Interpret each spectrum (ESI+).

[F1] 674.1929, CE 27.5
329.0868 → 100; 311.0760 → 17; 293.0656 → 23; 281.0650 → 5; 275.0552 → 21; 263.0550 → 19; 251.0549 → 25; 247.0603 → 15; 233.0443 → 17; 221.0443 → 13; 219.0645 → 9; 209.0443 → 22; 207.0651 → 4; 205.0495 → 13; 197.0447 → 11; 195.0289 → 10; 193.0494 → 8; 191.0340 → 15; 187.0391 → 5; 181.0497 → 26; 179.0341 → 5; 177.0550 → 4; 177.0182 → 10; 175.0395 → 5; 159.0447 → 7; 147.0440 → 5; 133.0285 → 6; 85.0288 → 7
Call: The ion is C28H36NO18+. Estimated probability 0.96.

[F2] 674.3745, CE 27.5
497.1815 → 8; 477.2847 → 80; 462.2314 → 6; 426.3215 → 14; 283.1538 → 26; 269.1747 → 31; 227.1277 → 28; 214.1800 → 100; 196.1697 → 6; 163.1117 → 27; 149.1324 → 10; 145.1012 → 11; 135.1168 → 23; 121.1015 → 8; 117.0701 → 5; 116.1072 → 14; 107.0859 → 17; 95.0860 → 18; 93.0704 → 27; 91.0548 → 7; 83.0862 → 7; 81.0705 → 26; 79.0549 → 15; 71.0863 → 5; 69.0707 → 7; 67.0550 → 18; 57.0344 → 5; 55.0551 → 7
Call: The ion is C33H56NO13+. Estimated probability 0.97.

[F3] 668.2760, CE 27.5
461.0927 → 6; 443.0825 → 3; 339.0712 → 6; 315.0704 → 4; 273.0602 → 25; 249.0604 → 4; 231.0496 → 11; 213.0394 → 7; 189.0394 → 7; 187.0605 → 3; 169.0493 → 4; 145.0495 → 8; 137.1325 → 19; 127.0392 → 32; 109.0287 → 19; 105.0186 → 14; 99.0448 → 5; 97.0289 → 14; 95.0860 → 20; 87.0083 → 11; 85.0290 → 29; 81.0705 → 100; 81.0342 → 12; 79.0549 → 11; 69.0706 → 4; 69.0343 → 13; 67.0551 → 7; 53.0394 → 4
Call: Ion C28H46NO17+, likely [M+NH4]+ of C28H42O17; structure open. Estimated probability 0.99.

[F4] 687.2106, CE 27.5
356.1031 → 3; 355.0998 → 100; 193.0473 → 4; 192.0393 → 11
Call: The ion is C28H40NaO18+. Likely class: Organooxygen compounds. Estimated probability 0.94.

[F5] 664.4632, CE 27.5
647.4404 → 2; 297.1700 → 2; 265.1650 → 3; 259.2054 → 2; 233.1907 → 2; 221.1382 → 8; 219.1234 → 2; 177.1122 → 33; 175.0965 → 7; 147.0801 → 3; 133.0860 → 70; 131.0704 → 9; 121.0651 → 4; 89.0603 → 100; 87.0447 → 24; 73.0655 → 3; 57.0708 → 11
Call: Ion C34H66NO11+, likely [M+NH4]+ of C34H62O11; structure open. Estimated probability 0.96.
Ranked candidates for C34H62O11 [M+NH4]+: Oxtoxynol-10, CC(C)(C)CC(C)(C)c1ccc(OCCOCCOCCOCCOCCOCCOCCOCCOCCOCCO)cc1 (48%) | CCCCCCCCc1ccc(OCCOCCOCCOCCOCCOCCOCCOCCOCCOCCO)cc1 (10%) | other (42%)

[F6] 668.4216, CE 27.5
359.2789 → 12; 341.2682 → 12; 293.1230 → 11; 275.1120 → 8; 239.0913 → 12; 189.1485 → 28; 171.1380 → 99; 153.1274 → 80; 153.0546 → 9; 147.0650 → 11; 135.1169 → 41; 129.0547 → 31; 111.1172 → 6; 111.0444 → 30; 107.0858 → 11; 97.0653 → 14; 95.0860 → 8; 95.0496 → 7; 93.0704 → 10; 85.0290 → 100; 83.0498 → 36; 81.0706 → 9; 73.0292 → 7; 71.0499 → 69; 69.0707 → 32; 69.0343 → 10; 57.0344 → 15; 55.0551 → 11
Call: Ion C32H62NO13+, likely [M+NH4]+ of C32H58O13; structure open. Estimated probability 1.00.
Ranked candidates for C32H58O13 [M+NH4]+: Rha-Rha-C10-C10, CCCCCCCC(CC(=O)O)OC(=O)CC(CCCCCCC)OC1OC(C)C(O)C(O)C1OC1OC(C)C(O)C(O)C1O (33%) | CCCCCCCC(CC(=O)O)OC(=O)CC(CCCCCCC)OC1OC(C)C(O)C(OC2OC(C)C(O)C(O)C2O)C1O (6%) | other (61%)

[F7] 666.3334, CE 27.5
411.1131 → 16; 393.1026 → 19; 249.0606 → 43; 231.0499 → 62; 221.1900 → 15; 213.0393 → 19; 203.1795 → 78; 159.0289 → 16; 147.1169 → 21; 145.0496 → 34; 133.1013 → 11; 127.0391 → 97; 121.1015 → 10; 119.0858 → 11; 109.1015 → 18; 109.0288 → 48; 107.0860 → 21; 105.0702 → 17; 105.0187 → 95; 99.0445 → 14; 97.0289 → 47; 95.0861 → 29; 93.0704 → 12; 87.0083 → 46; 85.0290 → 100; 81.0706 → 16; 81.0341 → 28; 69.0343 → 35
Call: Ion C30H52NO15+, likely [M+NH4]+ of C30H48O15; structure open. Estimated probability 0.95.

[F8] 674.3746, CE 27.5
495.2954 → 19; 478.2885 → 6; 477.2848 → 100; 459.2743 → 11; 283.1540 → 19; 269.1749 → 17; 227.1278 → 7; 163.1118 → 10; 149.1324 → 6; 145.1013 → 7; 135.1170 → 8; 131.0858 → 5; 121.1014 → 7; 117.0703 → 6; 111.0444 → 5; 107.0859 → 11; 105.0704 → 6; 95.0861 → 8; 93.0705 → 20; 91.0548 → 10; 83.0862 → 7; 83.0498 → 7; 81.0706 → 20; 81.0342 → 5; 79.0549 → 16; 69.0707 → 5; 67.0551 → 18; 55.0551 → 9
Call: Ion C33H56NO13+, likely [M+NH4]+ of C33H52O13; structure open. Estimated probability 0.95.

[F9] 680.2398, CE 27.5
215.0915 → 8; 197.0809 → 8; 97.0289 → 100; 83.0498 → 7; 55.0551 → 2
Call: The ion is C28H42NO18+. Estimated probability 0.90.

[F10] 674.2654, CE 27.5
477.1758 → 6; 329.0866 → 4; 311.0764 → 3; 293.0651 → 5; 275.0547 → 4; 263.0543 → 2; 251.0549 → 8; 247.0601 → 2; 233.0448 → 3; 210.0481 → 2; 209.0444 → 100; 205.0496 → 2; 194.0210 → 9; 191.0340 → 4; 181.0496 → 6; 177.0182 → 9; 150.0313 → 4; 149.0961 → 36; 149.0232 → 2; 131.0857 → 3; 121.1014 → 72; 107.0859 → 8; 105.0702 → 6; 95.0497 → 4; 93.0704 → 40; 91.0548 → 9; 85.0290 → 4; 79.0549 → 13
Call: Ion C30H44NO16+, likely [M+NH4]+ of C30H40O16; structure open. Estimated probability 0.98.

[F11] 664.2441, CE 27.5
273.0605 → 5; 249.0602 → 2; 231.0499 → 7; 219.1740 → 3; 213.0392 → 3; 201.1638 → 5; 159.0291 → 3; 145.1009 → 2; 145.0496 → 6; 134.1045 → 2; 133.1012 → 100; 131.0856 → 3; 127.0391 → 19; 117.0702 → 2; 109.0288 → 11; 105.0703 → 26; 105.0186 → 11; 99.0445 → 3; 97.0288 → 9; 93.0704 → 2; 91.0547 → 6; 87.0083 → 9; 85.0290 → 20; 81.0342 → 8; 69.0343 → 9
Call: Ion C28H42NO17+, likely [M+NH4]+ of C28H38O17; structure open. Estimated probability 0.98.

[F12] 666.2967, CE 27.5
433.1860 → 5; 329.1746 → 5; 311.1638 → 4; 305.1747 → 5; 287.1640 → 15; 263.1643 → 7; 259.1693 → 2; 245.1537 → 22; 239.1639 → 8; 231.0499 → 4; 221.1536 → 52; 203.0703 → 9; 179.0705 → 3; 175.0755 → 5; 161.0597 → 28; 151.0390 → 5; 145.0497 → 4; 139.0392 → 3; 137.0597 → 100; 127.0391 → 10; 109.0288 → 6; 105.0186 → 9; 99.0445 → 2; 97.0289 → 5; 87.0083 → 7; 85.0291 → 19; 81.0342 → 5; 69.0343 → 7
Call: Ion formula probably C29H48NO16+. Estimated probability 0.58.

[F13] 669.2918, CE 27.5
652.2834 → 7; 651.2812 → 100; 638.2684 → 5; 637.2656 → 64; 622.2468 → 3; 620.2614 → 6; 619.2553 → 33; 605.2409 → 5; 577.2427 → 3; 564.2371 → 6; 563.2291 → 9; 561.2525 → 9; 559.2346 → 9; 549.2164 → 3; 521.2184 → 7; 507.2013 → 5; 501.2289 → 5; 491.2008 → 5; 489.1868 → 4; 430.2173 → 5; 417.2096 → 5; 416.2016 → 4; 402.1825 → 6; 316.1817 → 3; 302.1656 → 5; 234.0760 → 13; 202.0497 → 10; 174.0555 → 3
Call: Ion C37H41N4O8+, likely [M+H]+ of C37H40N4O8; structure open. Likely class: Tetrapyrroles and derivatives. Estimated probability 0.98.
Ranked candidates for C37H40N4O8 [M+H]+: C=Cc1c(C)c2cc3nc(c4c5nc(cc6[nH]c(cc1[nH]2)c(C)c6CC)C(C)=C5C(=O)OC4(O)C(=O)OC)C(CCC(=O)OCCO)C3C (10%) | other (90%)

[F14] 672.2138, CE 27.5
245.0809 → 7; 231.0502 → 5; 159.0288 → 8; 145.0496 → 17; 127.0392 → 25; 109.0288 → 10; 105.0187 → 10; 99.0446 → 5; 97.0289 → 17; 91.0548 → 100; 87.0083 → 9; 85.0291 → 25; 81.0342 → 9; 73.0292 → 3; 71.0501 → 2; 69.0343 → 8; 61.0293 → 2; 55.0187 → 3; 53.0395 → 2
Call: Ion C29H38NO17+, likely [M+NH4]+ of C29H34O17; structure open. Likely class: Organooxygen compounds. Estimated probability 0.98.

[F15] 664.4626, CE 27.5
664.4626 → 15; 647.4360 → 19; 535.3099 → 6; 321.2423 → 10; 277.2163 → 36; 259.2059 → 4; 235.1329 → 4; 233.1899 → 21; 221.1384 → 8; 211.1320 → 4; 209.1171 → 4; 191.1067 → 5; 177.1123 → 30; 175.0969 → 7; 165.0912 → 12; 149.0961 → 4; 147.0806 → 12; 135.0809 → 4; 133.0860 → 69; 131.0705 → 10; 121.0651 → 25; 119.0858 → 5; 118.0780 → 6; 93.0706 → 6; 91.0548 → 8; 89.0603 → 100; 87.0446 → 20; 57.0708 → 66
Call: Ion C34H66NO11+, likely [M+NH4]+ of C34H62O11; structure open. Estimated probability 1.00.
Ranked candidates for C34H62O11 [M+NH4]+: Oxtoxynol-10, CC(C)(C)CC(C)(C)c1ccc(OCCOCCOCCOCCOCCOCCOCCOCCOCCOCCO)cc1 (48%) | CCCCCCCCc1ccc(OCCOCCOCCOCCOCCOCCOCCOCCOCCOCCO)cc1 (10%) | other (42%)

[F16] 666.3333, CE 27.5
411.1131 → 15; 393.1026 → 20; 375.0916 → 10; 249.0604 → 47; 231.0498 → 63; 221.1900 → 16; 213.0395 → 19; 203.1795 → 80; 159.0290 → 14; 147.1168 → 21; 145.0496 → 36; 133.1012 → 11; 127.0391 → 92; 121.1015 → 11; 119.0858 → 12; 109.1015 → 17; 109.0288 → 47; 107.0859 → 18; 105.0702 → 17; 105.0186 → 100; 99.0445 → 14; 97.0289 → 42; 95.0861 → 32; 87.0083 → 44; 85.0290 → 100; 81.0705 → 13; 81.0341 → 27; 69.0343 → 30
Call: Ion C30H52NO15+, likely [M+NH4]+ of C30H48O15; structure open. Estimated probability 0.94.

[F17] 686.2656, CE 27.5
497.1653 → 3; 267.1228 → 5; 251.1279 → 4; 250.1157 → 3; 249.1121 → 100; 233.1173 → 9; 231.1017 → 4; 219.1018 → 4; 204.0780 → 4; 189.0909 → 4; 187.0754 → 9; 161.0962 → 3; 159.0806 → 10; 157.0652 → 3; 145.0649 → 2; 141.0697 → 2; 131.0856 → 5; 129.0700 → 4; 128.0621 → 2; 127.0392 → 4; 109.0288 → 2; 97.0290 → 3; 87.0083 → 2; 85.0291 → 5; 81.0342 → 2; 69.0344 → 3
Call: Ion C31H44NO16+, likely [M+NH4]+ of C31H40O16; structure open. Estimated probability 0.99.
Ranked candidates for C31H40O16 [M+NH4]+: COc1cc(C2c3c(cc(OC)c(O)c3OC)CC(CO)C2COC2OC(COC(=O)CC(=O)O)C(O)C(O)C2O)cc(OC)c1O (in silico) (7%) | COc1cc(C2c3c(cc(OC)c(O)c3OC)CC(COC3OC(COC(=O)CC(=O)O)C(O)C(O)C3O)C2CO)cc(OC)c1O (in silico) (3%) | other (90%)

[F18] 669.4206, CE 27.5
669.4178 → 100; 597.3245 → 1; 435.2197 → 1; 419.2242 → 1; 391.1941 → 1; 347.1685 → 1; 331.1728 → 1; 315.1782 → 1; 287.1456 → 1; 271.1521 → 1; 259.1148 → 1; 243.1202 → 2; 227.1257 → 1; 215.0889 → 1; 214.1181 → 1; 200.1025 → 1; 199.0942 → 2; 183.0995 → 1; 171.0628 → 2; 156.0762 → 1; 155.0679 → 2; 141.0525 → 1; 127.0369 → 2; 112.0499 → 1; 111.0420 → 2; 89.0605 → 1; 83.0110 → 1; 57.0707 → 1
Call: Ion C34H62NaO11+, likely [M+Na]+ of C34H62O11; structure open. Estimated probability 0.95.
Ranked candidates for C34H62O11 [M+Na]+: Oxtoxynol-10, CC(C)(C)CC(C)(C)c1ccc(OCCOCCOCCOCCOCCOCCOCCOCCOCCOCCO)cc1 (49%) | CC(C)(C)CC(C)(C)c1ccccc1OCCOCCOCCOCCOCCOCCOCCOCCOCCOCCO (5%) | CCOC(COCCOCCOCCOCCOCCOCCOCCOCCO)Oc1ccc(C(C)(C)CC(C)(C)C)cc1 (4%) | CC(C)(C)c1ccc(OCCOCCOCCOCCOCCOCCOCCOCCOCCOCCO)c(C(C)(C)C)c1 (4%) | other (38%)

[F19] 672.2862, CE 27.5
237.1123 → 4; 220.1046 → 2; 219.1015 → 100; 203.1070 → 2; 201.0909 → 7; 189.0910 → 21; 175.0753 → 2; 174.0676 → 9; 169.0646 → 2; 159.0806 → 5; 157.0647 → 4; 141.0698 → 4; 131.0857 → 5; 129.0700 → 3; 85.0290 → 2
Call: Ion C31H46NO15+, likely [M+NH4]+ of C31H42O15; structure open. Estimated probability 0.99.
Ranked candidates for C31H42O15 [M+NH4]+: COc1cc(C2c3cc(O)c(OC)cc3CC(CO)C2COC2OC(CO)C(O)C(O)C2OC2OCC(O)(CO)C2O)ccc1O (6%) | COc1cc(C2c3cc(O)c(OC)cc3CC(CO)C2COC2OC(COC3OCC(O)(CO)C3O)C(O)C(O)C2O)ccc1O (in silico) (5%) | other (89%)

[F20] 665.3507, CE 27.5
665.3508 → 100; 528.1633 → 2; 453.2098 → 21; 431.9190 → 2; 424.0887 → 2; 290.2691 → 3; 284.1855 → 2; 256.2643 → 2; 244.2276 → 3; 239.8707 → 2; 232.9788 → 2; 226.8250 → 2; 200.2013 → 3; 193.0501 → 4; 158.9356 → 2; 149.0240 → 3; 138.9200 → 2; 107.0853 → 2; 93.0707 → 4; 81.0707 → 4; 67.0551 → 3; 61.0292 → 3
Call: No confident match or formula.

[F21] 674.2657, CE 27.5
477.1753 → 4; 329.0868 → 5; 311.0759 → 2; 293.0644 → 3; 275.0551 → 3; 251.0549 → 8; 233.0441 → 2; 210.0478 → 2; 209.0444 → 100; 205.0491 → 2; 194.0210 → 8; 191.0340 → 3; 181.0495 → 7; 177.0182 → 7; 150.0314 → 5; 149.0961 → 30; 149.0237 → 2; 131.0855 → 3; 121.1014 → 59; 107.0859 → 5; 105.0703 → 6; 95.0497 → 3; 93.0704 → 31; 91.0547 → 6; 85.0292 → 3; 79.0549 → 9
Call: Ion C30H44NO16+, likely [M+NH4]+ of C30H40O16; structure open. Estimated probability 0.98.

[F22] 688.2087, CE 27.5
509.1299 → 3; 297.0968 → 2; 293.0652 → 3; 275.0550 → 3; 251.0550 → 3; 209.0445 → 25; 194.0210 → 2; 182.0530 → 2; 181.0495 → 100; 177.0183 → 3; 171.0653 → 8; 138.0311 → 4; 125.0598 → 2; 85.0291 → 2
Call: Ion C29H38NO18+, likely [M+NH4]+ of C29H34O18; structure open. Estimated probability 0.99.

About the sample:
Study organism: Ardisia japonica
MS platform: Q Exactive
Project: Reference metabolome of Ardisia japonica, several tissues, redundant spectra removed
